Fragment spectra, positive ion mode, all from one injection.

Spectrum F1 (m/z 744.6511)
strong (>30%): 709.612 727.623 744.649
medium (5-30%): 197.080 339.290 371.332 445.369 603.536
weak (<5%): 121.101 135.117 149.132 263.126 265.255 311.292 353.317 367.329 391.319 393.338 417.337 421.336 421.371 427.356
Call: Fragment formulas: 727.623 C47H83O5+, 709.612 C47H81O4+, 445.369 C29H49O3+, 339.290 C21H39O3+. diacylglycerol; DG 18:1_26:4; C47H82O5; [M+NH4]+. Observed at 8.9 min.

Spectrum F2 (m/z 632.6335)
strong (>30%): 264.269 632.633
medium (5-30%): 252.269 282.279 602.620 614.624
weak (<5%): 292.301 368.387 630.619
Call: Peaks explained: 614.624 C42H80NO+, 368.387 C24H50NO+, 282.279 C18H36NO+, 264.269 C18H34N+, 252.269 C17H34N+. The ion is C42H82NO2+. Likely class: Sphingolipids. Observed at 8.9 min.

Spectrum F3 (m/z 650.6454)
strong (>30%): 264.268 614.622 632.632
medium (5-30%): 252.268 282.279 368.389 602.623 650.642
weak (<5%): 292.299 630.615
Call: Fragments: 632.632 C42H82NO2+, 614.622 C42H80NO+, 282.279 C18H36NO+, 264.268 C18H34N+. Lipid: Cer 18:1;O2/24:0 (C42H83NO3, [M+H]+). Double-bond positions are not determined. Observed at 8.9 min.

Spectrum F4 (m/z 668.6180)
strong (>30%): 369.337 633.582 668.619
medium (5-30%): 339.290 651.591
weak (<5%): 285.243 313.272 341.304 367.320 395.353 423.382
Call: Peaks explained: 651.591 C41H79O5+, 633.582 C41H77O4+, 369.337 C23H45O3+, 339.290 C21H39O3+. Fragments are those of a diacylglycerol. Mass fits DG 18:1_20:0, C41H78O5, as [M+NH4]+. Observed at 8.9 min.

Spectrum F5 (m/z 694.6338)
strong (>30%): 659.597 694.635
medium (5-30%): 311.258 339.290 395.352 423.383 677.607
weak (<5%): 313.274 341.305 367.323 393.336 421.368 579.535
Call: Peaks explained: 659.597 C43H79O4+, 423.383 C27H51O3+, 395.352 C25H47O3+. Ion C43H84NO5+, likely [M+NH4]+ of C43H80O5; structure open. Observed at 9.0 min.

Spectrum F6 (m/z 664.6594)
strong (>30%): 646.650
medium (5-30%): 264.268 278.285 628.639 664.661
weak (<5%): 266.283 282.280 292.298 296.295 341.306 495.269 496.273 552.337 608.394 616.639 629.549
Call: Fragments: 646.650 C43H84NO2+, 278.285 C19H36N+, 264.268 C18H34N+. Ion C43H86NO3+, likely [M+H]+ of C43H85NO3; structure open. Likely class: Sphingolipids. Observed at 9.1 min.

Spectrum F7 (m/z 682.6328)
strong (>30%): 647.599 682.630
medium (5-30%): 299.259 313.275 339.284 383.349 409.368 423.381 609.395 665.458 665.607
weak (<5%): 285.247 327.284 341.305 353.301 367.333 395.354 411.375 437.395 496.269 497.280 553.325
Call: Main product ions: 647.599 C42H79O4+, 409.368 C26H49O3+. Ion formula probably C42H84NO5+. Observed at 9.1 min.

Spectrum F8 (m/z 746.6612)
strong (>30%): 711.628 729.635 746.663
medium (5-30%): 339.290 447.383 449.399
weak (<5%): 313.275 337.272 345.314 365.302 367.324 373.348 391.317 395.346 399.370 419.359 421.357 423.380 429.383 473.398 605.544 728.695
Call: Ion C47H88NO5+, likely [M+NH4]+ of C47H84O5; structure open. Likely class: Glycerolipids. Observed at 9.1 min.

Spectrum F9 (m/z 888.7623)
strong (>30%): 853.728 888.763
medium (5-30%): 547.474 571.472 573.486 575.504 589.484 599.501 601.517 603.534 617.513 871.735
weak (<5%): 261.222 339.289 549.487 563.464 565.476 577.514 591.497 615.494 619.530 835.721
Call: Main product ions: 853.728 C55H97O6+, 603.534 C39H71O4+, 589.484 C37H65O5+, 575.504 C37H67O4+. Ion C55H102NO7+, likely [M+NH4]+ of C55H98O7; structure open. Likely class: Glycerolipids. Observed at 9.1 min.

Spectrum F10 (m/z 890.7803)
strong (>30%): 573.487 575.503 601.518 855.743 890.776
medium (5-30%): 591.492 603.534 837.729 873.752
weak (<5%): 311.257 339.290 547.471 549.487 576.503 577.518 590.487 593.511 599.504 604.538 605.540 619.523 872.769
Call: Peaks explained: 855.743 C55H99O6+, 601.518 C39H69O4+, 575.503 C37H67O4+, 573.487 C37H65O4+. Ion formula probably C55H104NO7+. Observed at 9.2 min.

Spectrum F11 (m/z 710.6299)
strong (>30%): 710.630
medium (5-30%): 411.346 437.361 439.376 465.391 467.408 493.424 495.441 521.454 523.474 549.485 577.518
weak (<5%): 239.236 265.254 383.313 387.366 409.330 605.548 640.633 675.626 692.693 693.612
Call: Assigned ions: 577.518 C37H69O4+, 437.361 C27H49O4+, 411.346 C25H47O4+. [M+NH4]+ of TG 40:1, C43H80O6 (rule-based lipid annotation). Observed at 9.2 min.

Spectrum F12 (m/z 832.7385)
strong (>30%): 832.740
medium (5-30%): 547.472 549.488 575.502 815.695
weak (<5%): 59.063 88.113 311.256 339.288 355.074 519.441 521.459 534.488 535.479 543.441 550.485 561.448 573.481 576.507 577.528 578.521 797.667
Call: Level 3: TG 49:3 | C52H94O6 | [M+NH4]+. Observed at 9.3 min.

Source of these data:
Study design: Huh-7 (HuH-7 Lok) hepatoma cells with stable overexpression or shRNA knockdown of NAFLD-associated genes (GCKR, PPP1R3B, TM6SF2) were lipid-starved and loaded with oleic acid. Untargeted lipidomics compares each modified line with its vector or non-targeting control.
Method: positive mode QTOF lipidomics
Run type: pooled QC
Dataset: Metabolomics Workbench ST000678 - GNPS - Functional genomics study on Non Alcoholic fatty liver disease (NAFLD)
